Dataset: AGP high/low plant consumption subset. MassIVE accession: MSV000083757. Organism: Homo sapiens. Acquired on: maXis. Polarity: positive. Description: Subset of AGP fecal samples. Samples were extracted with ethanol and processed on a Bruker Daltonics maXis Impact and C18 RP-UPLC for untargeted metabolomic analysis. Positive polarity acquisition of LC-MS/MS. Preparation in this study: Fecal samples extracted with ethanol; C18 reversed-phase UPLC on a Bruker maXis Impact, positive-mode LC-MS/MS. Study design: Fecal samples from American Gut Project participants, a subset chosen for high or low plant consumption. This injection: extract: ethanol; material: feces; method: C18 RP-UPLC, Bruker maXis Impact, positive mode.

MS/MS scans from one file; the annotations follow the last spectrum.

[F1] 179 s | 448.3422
m/z 128.071(13) = C6H10NO2+, 161.133(4) = C12H17+, 428.316(62), 429.318(16), 430.332(100) = C27H44NO3+ (H2O lost), 431.335(23), 446.327(5).
[F2] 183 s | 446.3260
m/z 100.076(3), 128.070(12) = C6H10NO2+, 161.131(6), 271.205(3), 426.290(3), 428.315(100) = C27H42NO3+ (H2O lost), 429.318(25), 430.327(6), 446.326(4) = C27H44NO4+ (precursor).
[F3] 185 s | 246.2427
m/z 88.075(2) = C4H10NO+ (C10H22O lost), 102.091(1) = C5H12NO+ (C9H20O lost), 106.089(1), 156.175(1) = C10H22N+ (C4H10O2 lost), 184.169(10) = C11H22NO+ (C3H10O lost), 184.203(1), 202.217(1) = C12H28NO+ (C2H4O lost), 218.209(4), 228.232(4) = C14H30NO+ (H2O lost), 246.243(100) = C14H32NO2+ (precursor).
[F4] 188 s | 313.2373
m/z 81.070(16) = C6H9+, 93.069(16), 99.081(29) = C6H11O+, 107.086(24) = C8H11+, 141.128(46) = C9H17O+ (C9H16O3 lost), 163.114(21), 169.121(43), 277.215(60) = C18H29O2+ (2 H2O lost), 295.228(100) = C18H31O3+ (H2O lost), 296.228(24).
[F5] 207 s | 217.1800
m/z 81.070(27) = C6H9+ (C6H16O3 lost), 83.085(14) = C6H11+ (C6H14O3 lost), 97.064(18), 97.101(23) = C7H13+ (C5H12O3 lost), 107.088(24), 111.082(25), 139.113(13), 163.148(100) = C12H19+ (3 H2O lost), 181.159(96) = C12H21O+ (2 H2O lost), 199.169(17) = C12H23O2+ (H2O lost).

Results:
F1 (448.3422): Ion formula C27H46NO4+; adduct and structure open. Likely class: Steroids and steroid derivatives.
F2 (446.3260): Ion formula C27H44NO4+; adduct and structure open. Likely class: Steroids and steroid derivatives.
F3 (246.2427): Ion formula C14H32NO2+; adduct and structure open. Likely class: Fatty Acyls.
Structure candidates for C14H28O2 [M+NH4]+, most likely first: 0.30 Myristic acid, CCCCCCCCCCCCCC(=O)O; 0.70 not listed
F4 (313.2373): Ion formula C18H33O4+; adduct and structure open.
F5 (217.1800): Ion C12H25O3+, likely [M+H]+ of C12H24O3; structure open.
